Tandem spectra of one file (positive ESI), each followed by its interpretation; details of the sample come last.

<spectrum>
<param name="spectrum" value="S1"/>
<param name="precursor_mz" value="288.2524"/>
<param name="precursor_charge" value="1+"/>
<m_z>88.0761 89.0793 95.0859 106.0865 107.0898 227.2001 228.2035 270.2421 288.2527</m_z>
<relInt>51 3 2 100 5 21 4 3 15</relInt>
<assignment>"C4H10NO+" "" "" "C4H12NO2+" "" "C14H27O2+ loss of C2H7NO" "" "" "precursor"</assignment>
</spectrum>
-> Lauryl diethanolamide, CCCCCCCCCCCC(=O)N(CCO)CCO or a close isomer (C16H33NO3, [M+H]+). Retention time: 4.9 min.
Possible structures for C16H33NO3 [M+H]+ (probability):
- Lauryl diethanolamide, CCCCCCCCCCCC(=O)N(CCO)CCO, p=16%
- none of these, p=84%

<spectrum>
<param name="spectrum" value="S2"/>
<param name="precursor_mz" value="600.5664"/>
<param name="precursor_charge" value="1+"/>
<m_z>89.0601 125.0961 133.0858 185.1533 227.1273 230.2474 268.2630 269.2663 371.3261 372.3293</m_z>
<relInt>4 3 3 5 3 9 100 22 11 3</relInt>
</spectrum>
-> No annotation. Retention time: 4.9 min.

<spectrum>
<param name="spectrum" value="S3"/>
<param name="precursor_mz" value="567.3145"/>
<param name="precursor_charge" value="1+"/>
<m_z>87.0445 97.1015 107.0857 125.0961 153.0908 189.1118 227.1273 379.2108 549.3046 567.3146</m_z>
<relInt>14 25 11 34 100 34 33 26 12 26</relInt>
<assignment>"C4H7O2+" "C7H13+" "C8H11+" "C8H13O+" "C9H13O2+" "C9H17O4+" "C12H19O4+" "C21H31O6+" "C30H45O9+ loss of H2O" "precursor"</assignment>
</spectrum>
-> Precursor ion composition C30H47O10+; no structure assigned. Retention time: 4.9 min.

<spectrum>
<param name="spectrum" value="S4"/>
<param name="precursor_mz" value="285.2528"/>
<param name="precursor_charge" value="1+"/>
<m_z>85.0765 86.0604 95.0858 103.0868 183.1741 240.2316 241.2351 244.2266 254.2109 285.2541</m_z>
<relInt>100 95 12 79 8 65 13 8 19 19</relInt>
<assignment>"C4H9N2+" "C4H8NO+" "C7H11+" "C4H11N2O+" "C12H23O+" "C15H30NO+ loss of CH3NO" "" "C14H30NO2+ loss of C2H3N" "C15H28NO2+ loss of CH5N" "precursor"</assignment>
</spectrum>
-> C16H33N2O2+; most likely C16H32N2O2 as [M+H]+. No structure assigned. Retention time: 4.9 min.
Possible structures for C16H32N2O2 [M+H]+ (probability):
- N-(4-amino-4-oxobutyl)dodecanamide, CCCCCCCCCCCC(=O)NCCCC(N)=O, p=16%
- CCCCCCCCCCCC(=O)NCCCNC=O (in silico), p=4%
- none of these, p=80%

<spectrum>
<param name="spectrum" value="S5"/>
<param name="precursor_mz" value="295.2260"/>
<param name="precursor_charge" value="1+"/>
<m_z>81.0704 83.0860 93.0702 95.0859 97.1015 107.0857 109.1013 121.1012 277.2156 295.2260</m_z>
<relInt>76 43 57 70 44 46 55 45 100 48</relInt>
<assignment>"C6H9+" "C6H11+" "C7H9+" "C7H11+" "C7H13+" "C8H11+" "C8H13+" "C9H13+" "C18H29O2+ loss of H2O" "precursor"</assignment>
</spectrum>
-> Composition C18H31O3+; not identified further. Retention time: 4.9 min.

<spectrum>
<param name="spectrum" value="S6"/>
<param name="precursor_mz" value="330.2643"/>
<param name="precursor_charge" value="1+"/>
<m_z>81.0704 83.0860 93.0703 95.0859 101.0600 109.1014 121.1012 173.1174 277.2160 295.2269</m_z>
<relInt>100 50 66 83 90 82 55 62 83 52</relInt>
<assignment>"C6H9+" "C6H11+" "C7H9+" "C7H11+" "C5H9O2+" "C8H13+" "C9H13+" "C9H17O3+" "C18H29O2+ loss of 2 H2O + NH3" "C18H31O3+ loss of H2O + NH3"</assignment>
</spectrum>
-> Composition C18H36NO4+; not identified further. Retention time: 5.0 min.

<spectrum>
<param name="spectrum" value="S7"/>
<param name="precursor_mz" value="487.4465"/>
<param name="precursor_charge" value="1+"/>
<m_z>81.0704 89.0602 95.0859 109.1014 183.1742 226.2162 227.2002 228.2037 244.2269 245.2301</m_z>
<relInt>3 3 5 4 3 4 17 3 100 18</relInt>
<assignment>"" "" "C7H11+" "" "" "" "C14H27O2+" "" "C14H30NO2+" ""</assignment>
</spectrum>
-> Composition C28H59N2O4+; not identified further. Retention time: 5.0 min.

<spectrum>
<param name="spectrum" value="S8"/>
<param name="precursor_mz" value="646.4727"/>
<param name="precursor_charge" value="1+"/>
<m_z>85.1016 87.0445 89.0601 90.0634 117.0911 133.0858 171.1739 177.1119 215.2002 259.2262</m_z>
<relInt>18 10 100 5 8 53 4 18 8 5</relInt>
<assignment>"C6H13+" "C4H7O2+" "C4H9O2+" "" "C6H13O2+" "" "" "C8H17O4+" "C13H27O2+" "C15H31O3+"</assignment>
</spectrum>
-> Level 3: related to the [M+NH4]+ ion of Polidocanol, CCCCCCCCCCCCOCCOCCOCCOCCOCCOCCOCCOCCOCCO, with +CH2O2 (+46.0055 Da). Formula C31H64O12, [M+NH4]+. Treat the relationship as a lead only. Retention time: 5.0 min.

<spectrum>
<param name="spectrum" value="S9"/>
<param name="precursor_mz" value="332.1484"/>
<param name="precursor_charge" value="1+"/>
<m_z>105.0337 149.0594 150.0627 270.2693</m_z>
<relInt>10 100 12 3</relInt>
<assignment>"C7H5O+ benzoyl" "C9H9O2+" "" ""</assignment>
</spectrum>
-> Diethylene glycol dibenzoate, O=C(OCCOCCOC(=O)c1ccccc1)c1ccccc1; C18H18O5, [M+NH4]+. No standard was run. Retention time: 5.0 min.
Possible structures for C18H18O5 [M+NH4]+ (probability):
- Diethylene glycol dibenzoate, O=C(OCCOCCOC(=O)c1ccccc1)c1ccccc1, p=97%
- none of these, p=3%

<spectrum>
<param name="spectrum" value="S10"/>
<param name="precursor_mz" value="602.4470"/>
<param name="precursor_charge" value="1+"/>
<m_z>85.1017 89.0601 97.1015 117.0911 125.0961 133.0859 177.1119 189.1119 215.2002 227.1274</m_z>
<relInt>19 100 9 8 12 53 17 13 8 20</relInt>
<assignment>"C6H13+" "C4H9O2+" "C7H13+" "C6H13O2+" "C8H13O+" "" "C8H17O4+" "C9H17O4+" "C13H27O2+" "C12H19O4+"</assignment>
</spectrum>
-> C29H64NO11+; most likely C29H60O11 as [M+NH4]+. No structure assigned. Retention time: 5.0 min.
Possible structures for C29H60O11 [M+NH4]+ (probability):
- CCCCCCCCCOCCOCCOCCOCCOCCOCCOCCOCCOCCOCCO, p=49%
- none of these, p=51%

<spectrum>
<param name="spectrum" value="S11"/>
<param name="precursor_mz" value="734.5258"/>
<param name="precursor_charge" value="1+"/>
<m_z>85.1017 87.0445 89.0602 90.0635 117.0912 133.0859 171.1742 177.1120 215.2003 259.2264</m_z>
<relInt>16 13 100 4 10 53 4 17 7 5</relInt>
<assignment>"C6H13+" "C4H7O2+" "C4H9O2+" "" "C6H13O2+" "" "" "C8H17O4+" "C13H27O2+" "C15H31O3+"</assignment>
</spectrum>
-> C35H76NO14+; most likely C35H72O14 as [M+NH4]+. No structure assigned. Class: Organooxygen compounds. Retention time: 5.1 min.
Possible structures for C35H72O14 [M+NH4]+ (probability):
- CCCCCCCCCOCCOCCOCCOCCOCCOCCOCCOCCOCCOCCOCCOCCOCCO, p=48%
- none of these, p=52%

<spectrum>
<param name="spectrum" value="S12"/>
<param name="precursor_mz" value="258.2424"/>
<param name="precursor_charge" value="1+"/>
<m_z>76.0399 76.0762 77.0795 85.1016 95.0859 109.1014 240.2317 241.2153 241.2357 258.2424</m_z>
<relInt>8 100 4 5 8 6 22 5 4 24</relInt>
<assignment>"" "C3H10NO+" "" "C6H13+" "C7H11+" "C8H13+" "C15H30NO+ loss of H2O" "C15H29O2+ loss of NH3" "" "precursor"</assignment>
</spectrum>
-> Neutral formula C15H31NO2 ([M+H]+); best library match Lauric isopropanolamide, SMILES CCCCCCCCCCCC(=O)NCC(C)O. Chain isomers are possible. Retention time: 5.1 min.

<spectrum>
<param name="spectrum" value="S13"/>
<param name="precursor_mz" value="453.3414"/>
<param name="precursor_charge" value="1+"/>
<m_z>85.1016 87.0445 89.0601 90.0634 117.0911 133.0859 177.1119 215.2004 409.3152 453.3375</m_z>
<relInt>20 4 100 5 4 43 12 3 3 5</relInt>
<assignment>"C6H13+" "C4H7O2+" "C4H9O2+" "" "C6H13O2+" "" "C8H17O4+" "C13H27O2+" "" "precursor"</assignment>
</spectrum>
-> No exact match. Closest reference: Laureth-5, CCCCCCCCCCCCOCCOCCOCCOCCOCCO ([M+H]+ 407.3367), shifted by +46.0055 (+CH2O2). Likely C23H48O8, observed as [M+H]+. The link is tentative. Retention time: 5.1 min.

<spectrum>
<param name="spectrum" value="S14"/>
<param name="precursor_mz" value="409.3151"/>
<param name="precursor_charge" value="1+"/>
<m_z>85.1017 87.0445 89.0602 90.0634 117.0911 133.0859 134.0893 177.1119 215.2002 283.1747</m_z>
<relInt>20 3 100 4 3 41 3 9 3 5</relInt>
<assignment>"C6H13+" "" "C4H9O2+" "" "" "" "" "C8H17O4+" "" "C12H27O7+"</assignment>
</spectrum>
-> C21H45O7+; most likely C21H44O7 as [M+H]+. No structure assigned. Retention time: 5.1 min.
Possible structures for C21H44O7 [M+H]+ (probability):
- CCCCCCCCCOCCOCCOCCOCCOCCOCCO, p=49%
- none of these, p=51%

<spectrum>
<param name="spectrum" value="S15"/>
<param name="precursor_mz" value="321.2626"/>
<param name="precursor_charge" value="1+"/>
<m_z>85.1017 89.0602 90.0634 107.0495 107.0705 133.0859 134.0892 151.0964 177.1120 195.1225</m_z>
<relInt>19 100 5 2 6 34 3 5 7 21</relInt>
<assignment>"C6H13+" "" "" "" "C4H11O3+" "" "" "C6H15O4+" "" "C8H19O5+"</assignment>
</spectrum>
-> C17H37O5+; most likely C17H36O5 as [M+H]+. No structure assigned. Retention time: 5.1 min.
Possible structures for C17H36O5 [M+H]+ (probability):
- 2-[2-[2-(2-nonoxyethoxy)ethoxy]ethoxy]ethanol, CCCCCCCCCOCCOCCOCCOCCO, p=49%
- 2-[2-[2-[2-(7-methyloctoxy)ethoxy]ethoxy]ethoxy]ethanol, CC(C)CCCCCCOCCOCCOCCOCCO, p=4%
- 2-[2-[2-[2-(2-methyloctoxy)ethoxy]ethoxy]ethoxy]ethanol, CCCCCCC(C)COCCOCCOCCOCCO, p=4%
- 2-[2-[2-[2-(3-methyloctoxy)ethoxy]ethoxy]ethoxy]ethanol, CCCCCC(C)CCOCCOCCOCCOCCO, p=4%
- 2-[2-[2-[2-(6-methyloctoxy)ethoxy]ethoxy]ethoxy]ethanol, CCC(C)CCCCCOCCOCCOCCOCCO, p=3%
- none of these, p=36%

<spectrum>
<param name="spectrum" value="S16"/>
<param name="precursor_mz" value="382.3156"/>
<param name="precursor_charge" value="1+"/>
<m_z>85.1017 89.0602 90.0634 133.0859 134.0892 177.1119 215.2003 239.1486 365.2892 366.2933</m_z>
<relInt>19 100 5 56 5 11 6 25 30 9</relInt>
<assignment>"C6H13+" "C4H9O2+" "" "" "" "C8H17O4+" "" "C10H23O6+" "C19H41O6+ loss of NH3" ""</assignment>
</spectrum>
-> C19H44NO6+; most likely C19H40O6 as [M+NH4]+. No structure assigned. Retention time: 5.1 min.
Possible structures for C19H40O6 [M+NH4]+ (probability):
- 3,6,9,12,15-Pentaoxatetracosan-1-ol, CCCCCCCCCOCCOCCOCCOCCOCCO, p=30%
- CC(C)CCCCCCOCCOCCOCCOCCOCCO, p=5%
- CCCCCC(C)CCOCCOCCOCCOCCOCCO, p=3%
- none of these, p=62%

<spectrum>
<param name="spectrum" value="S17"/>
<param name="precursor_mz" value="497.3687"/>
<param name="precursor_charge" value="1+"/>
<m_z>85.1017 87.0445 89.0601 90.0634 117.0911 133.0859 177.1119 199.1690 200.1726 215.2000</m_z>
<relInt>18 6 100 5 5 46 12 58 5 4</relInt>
<assignment>"C6H13+" "C4H7O2+" "C4H9O2+" "" "C6H13O2+" "" "C8H17O4+" "C12H23O2+" "" ""</assignment>
</spectrum>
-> Composition C25H53O9+; not identified further. Another ion of the same compound would help confirm this. Retention time: 5.1 min.

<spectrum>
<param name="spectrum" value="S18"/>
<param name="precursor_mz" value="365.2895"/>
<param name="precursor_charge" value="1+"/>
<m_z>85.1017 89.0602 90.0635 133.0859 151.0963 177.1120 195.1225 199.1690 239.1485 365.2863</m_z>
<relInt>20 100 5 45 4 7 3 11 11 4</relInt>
<assignment>"C6H13+" "C4H9O2+" "" "" "" "C8H17O4+" "" "C12H23O2+" "C10H23O6+" "precursor"</assignment>
</spectrum>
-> C19H41O6+; most likely C19H40O6 as [M+H]+. No structure assigned. Retention time: 5.1 min.
Possible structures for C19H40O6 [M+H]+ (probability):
- 3,6,9,12,15-Pentaoxatetracosan-1-ol, CCCCCCCCCOCCOCCOCCOCCOCCO, p=44%
- CCCCCC(C)CCOCCOCCOCCOCCOCCO, p=6%
- CCCCCCC(C)COCCOCCOCCOCCOCCO, p=4%
- CC(C)CCCCCCOCCOCCOCCOCCOCCO, p=4%
- CCC(C)CCCCCOCCOCCOCCOCCOCCO, p=3%
- none of these, p=39%

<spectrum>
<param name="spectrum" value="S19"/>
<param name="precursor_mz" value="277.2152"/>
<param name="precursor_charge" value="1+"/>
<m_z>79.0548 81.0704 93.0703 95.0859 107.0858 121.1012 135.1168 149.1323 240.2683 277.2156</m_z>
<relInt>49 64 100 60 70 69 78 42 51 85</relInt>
<assignment>"C6H7+" "C6H9+" "C7H9+" "C7H11+" "C8H11+" "C9H13+" "C10H15+" "C11H17+" "" "precursor"</assignment>
</spectrum>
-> Composition C18H29O2+; not identified further. Retention time: 5.1 min.

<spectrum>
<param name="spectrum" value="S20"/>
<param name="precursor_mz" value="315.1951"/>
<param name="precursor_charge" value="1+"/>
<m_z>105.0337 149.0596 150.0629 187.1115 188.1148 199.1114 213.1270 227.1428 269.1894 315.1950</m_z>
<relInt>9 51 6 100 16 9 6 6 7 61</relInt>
<assignment>"" "" "" "C13H15O+" "" "C14H15O+" "C15H17O+" "C16H19O+ loss of C4H8O2" "C19H25O+ loss of CH2O2" "precursor"</assignment>
</spectrum>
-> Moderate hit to 1,4a-dimethyl-9-oxo-7-propan-2-yl-3,4,10,10a-tetrahydro-2H-phenanthrene-1-carboxylic acid, CC(C)c1ccc2c(c1)C(=O)CC1C(C)(C(=O)O)CCCC21C; C20H26O3 as [M+H]+. The formula is firmer than the structure. Retention time: 5.2 min.

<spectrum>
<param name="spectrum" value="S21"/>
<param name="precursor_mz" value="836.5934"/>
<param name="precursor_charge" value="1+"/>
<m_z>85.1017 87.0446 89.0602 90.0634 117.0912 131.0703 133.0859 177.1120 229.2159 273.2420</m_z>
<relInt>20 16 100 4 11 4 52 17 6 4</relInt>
<assignment>"C6H13+" "C4H7O2+" "C4H9O2+" "" "C6H13O2+" "C6H11O3+" "" "C8H17O4+" "C14H29O2+" ""</assignment>
</spectrum>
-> C40H86NO16+; most likely C40H82O16 as [M+NH4]+. No structure assigned. Class: Organooxygen compounds. Retention time: 5.2 min.
Possible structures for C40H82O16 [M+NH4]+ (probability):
- CCCCCCCCCCOCCOCCOCCOCCOCCOCCOCCOCCOCCOCCOCCOCCOCCOCCOCCO, p=43%
- none of these, p=57%

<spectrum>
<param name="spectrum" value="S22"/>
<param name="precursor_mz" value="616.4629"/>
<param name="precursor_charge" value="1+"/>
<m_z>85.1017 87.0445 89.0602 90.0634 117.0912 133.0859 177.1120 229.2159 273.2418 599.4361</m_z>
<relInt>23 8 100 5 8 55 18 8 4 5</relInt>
<assignment>"C6H13+" "C4H7O2+" "C4H9O2+" "" "C6H13O2+" "" "C8H17O4+" "C14H29O2+" "C16H33O3+" "C30H63O11+ loss of NH3"</assignment>
</spectrum>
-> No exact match. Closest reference: Polidocanol, CCCCCCCCCCCCOCCOCCOCCOCCOCCOCCOCCOCCOCCO ([M+NH4]+ 600.4681), shifted by +15.9949 (+O). Formula C30H62O11, [M+NH4]+. Likely change: an extra oxygen (hydroxylated or oxidized form). Treat the relationship as a lead only. Retention time: 5.2 min.

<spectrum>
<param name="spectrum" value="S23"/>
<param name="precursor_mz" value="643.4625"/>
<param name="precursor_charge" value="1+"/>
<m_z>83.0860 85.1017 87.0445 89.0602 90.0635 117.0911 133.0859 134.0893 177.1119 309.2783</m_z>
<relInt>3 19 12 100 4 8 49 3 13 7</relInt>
<assignment>"" "C6H13+" "C4H7O2+" "C4H9O2+" "" "C6H13O2+" "" "" "C8H17O4+" "C20H37O2+"</assignment>
</spectrum>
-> Composition C32H67O12+; not identified further. Class: Organooxygen compounds. Retention time: 5.2 min.

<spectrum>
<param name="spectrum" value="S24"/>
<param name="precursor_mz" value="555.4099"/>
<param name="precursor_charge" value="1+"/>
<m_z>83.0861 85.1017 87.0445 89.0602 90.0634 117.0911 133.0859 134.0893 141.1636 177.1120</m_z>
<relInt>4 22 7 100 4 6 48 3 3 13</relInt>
<assignment>"" "C6H13+" "C4H7O2+" "C4H9O2+" "" "C6H13O2+" "" "" "" "C8H17O4+"</assignment>
</spectrum>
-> Composition C28H59O10+; not identified further. Retention time: 5.2 min.

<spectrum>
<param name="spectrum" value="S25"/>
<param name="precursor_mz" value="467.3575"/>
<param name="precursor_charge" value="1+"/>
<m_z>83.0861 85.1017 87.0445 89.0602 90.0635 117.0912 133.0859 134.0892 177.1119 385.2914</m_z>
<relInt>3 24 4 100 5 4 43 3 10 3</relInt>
<assignment>"" "C6H13+" "" "C4H9O2+" "" "" "" "" "C8H17O4+" ""</assignment>
</spectrum>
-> C24H51O8+; most likely C24H50O8 as [M+H]+. No structure assigned. Retention time: 5.2 min.
Possible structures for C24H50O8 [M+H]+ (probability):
- CCCCCCCCCCOCCOCCOCCOCCOCCOCCOCCO, p=47%
- none of these, p=53%

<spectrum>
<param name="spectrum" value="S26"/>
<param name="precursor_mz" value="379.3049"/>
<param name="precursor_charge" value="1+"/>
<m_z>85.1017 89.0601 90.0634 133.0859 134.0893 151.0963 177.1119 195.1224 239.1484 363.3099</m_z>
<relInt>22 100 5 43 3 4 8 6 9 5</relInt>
<assignment>"C6H13+" "C4H9O2+" "" "" "" "C6H15O4+" "C8H17O4+" "C8H19O5+" "C10H23O6+" ""</assignment>
</spectrum>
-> Level 3: related to the [M+H]+ ion of Laureth-5, CCCCCCCCCCCCOCCOCCOCCOCCOCCO, with -C2H4 (-28.0313 Da). Ion C20H43O6+, neutral C20H42O6. Reads as C2H4 fewer (chain two carbons shorter). The formula is firmer than the structure. Retention time: 5.2 min.

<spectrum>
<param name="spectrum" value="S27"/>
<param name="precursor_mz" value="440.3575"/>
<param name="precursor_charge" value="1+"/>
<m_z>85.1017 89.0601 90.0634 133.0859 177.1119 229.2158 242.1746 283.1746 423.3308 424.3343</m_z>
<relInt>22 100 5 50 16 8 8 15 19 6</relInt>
<assignment>"C6H13+" "C4H9O2+" "" "" "C8H17O4+" "C14H29O2+" "C13H24NO3+" "C12H27O7+" "C22H47O7+ loss of NH3" ""</assignment>
</spectrum>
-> C22H50NO7+; most likely C22H46O7 as [M+NH4]+. No structure assigned. Class: Organooxygen compounds. Retention time: 5.3 min.
Possible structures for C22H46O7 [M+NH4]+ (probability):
- CCCCCCCCCCOCCOCCOCCOCCOCCOCCO, p=45%
- CC(C)CCCCCCCOCCOCCOCCOCCOCCOCCO, p=6%
- none of these, p=49%

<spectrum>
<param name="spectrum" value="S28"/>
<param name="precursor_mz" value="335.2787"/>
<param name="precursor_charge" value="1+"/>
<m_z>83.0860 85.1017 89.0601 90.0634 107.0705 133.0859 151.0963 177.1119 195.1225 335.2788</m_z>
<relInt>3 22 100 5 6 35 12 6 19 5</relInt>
<assignment>"" "C6H13+" "" "" "C4H11O3+" "" "C6H15O4+" "" "C8H19O5+" "precursor"</assignment>
</spectrum>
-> Composition C18H39O5+; not identified further. Class: Organooxygen compounds. Retention time: 5.3 min.

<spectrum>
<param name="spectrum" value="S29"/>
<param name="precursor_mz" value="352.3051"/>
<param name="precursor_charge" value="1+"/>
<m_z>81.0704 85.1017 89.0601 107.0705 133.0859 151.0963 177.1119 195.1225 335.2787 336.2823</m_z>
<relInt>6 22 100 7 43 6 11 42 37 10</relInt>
<assignment>"C6H9+" "C6H13+" "" "C4H11O3+" "" "C6H15O4+" "" "C8H19O5+" "C18H39O5+ loss of NH3" ""</assignment>
</spectrum>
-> C18H42NO5+; most likely C18H38O5 as [M+NH4]+. No structure assigned. Retention time: 5.3 min.
Possible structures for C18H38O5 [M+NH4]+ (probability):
- 2-[2-[2-(2-decoxyethoxy)ethoxy]ethoxy]ethanol, CCCCCCCCCCOCCOCCOCCOCCO, p=37%
- 2-[2-[2-[2-(8-methylnonoxy)ethoxy]ethoxy]ethoxy]ethanol, CC(C)CCCCCCCOCCOCCOCCOCCO, p=5%
- none of these, p=58%

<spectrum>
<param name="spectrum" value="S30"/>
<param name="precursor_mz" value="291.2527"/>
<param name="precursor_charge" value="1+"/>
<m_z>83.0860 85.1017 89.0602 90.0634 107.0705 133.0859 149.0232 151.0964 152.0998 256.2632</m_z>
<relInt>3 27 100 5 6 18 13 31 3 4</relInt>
<assignment>"" "C6H13+" "" "" "C4H11O3+" "" "" "C6H15O4+" "" ""</assignment>
</spectrum>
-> C16H35O4+; most likely C16H34O4 as [M+H]+. No structure assigned. Retention time: 5.3 min.
Possible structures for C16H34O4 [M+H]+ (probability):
- 2-[2-(2-decoxyethoxy)ethoxy]ethanol, CCCCCCCCCCOCCOCCOCCO, p=30%
- 2-[2-[2-(8-methylnonoxy)ethoxy]ethoxy]ethanol, CC(C)CCCCCCCOCCOCCOCCO, p=16%
- 2-[2-[2-(7-methylnonoxy)ethoxy]ethoxy]ethanol, CCC(C)CCCCCCOCCOCCOCCO, p=6%
- 2-[2-[2-(3-methylnonoxy)ethoxy]ethoxy]ethanol, CCCCCCC(C)CCOCCOCCOCCO, p=6%
- none of these, p=42%

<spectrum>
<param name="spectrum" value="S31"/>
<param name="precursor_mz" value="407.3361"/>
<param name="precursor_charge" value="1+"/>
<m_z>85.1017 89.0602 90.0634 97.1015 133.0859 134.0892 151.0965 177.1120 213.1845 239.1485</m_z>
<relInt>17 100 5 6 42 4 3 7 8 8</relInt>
<assignment>"C6H13+" "" "" "C7H13+" "" "" "C6H15O4+" "" "" "C10H23O6+"</assignment>
</spectrum>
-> C22H46O6, [M+H]+: Laureth-5 or an isomer (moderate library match). CCCCCCCCCCCCOCCOCCOCCOCCOCCO Chain isomers are possible. Retention time: 5.3 min.

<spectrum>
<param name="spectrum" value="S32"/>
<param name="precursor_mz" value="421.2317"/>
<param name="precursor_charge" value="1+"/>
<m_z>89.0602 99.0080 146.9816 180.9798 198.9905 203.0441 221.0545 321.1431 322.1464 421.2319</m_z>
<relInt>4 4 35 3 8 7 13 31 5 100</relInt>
<assignment>"" "" "C2H5NaO4P+" "" "" "C6H13NaO4P+" "C6H15NaO5P+" "C12H27NaO6P+" "" "precursor"</assignment>
</spectrum>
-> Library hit: Tri(butoxyethyl)phosphate; C18H39O7P; [M+Na]+; CCCCOCCOP(=O)(OCCOCCCC)OCCOCCCC. Retention time: 5.3 min.

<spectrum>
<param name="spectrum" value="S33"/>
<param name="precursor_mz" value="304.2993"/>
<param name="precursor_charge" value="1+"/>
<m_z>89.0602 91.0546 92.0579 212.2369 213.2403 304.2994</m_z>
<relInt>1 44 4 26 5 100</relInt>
<assignment>"" "C7H7+" "" "C14H30N+ loss of C7H8" "" "precursor"</assignment>
</spectrum>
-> Benzododecinium, CCCCCCCCCCCC[N+](C)(C)Cc1ccccc1 or a close isomer (C21H38N, [M]+). Retention time: 5.3 min.
Possible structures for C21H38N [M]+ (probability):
- Benzododecinium, CCCCCCCCCCCC[N+](C)(C)Cc1ccccc1, p=96%
- none of these, p=4%

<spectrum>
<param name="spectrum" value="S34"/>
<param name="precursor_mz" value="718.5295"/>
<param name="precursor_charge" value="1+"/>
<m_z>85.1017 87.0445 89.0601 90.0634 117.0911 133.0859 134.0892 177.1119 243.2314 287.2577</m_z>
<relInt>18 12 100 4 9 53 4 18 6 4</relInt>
<assignment>"C6H13+" "C4H7O2+" "C4H9O2+" "" "C6H13O2+" "" "" "C8H17O4+" "C15H31O2+" ""</assignment>
</spectrum>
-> C35H76NO13+; most likely C35H72O13 as [M+NH4]+. No structure assigned. Retention time: 5.3 min.
Possible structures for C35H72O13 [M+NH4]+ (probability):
- CCCCCCCCCCCOCCOCCOCCOCCOCCOCCOCCOCCOCCOCCOCCOCCO, p=48%
- none of these, p=52%

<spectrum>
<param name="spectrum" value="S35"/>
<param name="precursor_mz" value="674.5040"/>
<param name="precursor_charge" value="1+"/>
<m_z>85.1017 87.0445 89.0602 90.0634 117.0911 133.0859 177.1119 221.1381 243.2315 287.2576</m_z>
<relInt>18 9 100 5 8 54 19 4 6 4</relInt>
<assignment>"C6H13+" "C4H7O2+" "C4H9O2+" "" "C6H13O2+" "" "C8H17O4+" "" "C15H31O2+" ""</assignment>
</spectrum>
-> C33H72NO12+; most likely C33H68O12 as [M+NH4]+. No structure assigned. Class: Organooxygen compounds. Retention time: 5.3 min.
Possible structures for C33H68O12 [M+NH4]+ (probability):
- CCCCCCCCCCCOCCOCCOCCOCCOCCOCCOCCOCCOCCOCCOCCO, p=55%
- none of these, p=45%

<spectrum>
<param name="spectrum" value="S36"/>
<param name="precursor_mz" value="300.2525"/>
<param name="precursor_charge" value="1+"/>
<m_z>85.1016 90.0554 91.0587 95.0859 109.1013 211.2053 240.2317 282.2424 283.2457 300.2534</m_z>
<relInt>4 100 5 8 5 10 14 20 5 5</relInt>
<assignment>"C6H13+" "C3H8NO2+" "" "C7H11+" "C8H13+" "C14H27O+ loss of C3H7NO2" "C15H30NO+ loss of C2H4O2" "C17H32NO2+ loss of H2O" "" "precursor"</assignment>
</spectrum>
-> C17H34NO3+; most likely C17H33NO3 as [M+H]+. No structure assigned. Retention time: 5.3 min.
Possible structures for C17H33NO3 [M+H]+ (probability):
- 3-(tetradecanoylamino)propanoic acid, CCCCCCCCCCCCCC(=O)NCCC(=O)O, p=38%
- none of these, p=62%

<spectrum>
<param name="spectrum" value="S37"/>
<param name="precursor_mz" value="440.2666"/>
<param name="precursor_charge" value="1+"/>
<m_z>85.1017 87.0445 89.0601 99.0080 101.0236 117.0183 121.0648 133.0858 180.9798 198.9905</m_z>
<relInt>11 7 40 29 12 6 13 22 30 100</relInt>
<assignment>"C6H13+" "C4H7O2+" "C4H9O2+" "C4H3O3+" "C4H5O3+" "C4H5O4+" "C8H9O+" "" "C4H5O6S+" "C4H7O7S+"</assignment>
</spectrum>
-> C20H42NO7S+; most likely C20H38O7S as [M+NH4]+. No structure assigned. Retention time: 5.4 min.
Possible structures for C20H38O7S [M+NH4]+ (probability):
- Docusate, CCCCC(CC)COC(=O)CC(C(=O)OCC(CC)CCCC)S(=O)(=O)O, p=7%
- 4-(5,8-diethyldodecan-6-yloxy)-4-oxo-3-sulfobutanoic acid, CCCCC(CC)CC(OC(=O)C(CC(=O)O)S(=O)(=O)O)C(CC)CCCC, p=3%
- CCCCCC(C)(C)OC(=O)CC(C(=O)OC(C)(C)CCCCC)S(=O)(=O)O, p=3%
- none of these, p=87%

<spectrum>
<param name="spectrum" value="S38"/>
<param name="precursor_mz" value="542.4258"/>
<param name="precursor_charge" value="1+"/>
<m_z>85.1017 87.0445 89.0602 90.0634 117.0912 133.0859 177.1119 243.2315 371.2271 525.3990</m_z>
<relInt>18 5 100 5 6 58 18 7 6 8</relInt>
<assignment>"C6H13+" "C4H7O2+" "C4H9O2+" "" "C6H13O2+" "" "C8H17O4+" "C15H31O2+" "C16H35O9+" "C27H57O9+ loss of NH3"</assignment>
</spectrum>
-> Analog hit: Polidocanol | CCCCCCCCCCCCOCCOCCOCCOCCOCCOCCOCCOCCOCCO | [M+NH4]+ | delta -58.0419 | -C3H6O. Ion C27H60NO9+, neutral C27H56O9. The scaffold is a hypothesis. Retention time: 5.4 min.

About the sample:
Source given for the study: environmental samples
MS platform: Q Exactive
Extract: 50% ethanol swab
Setting: roommates apartment
Material: surface swab
Study: MS Human Habitat Group 4
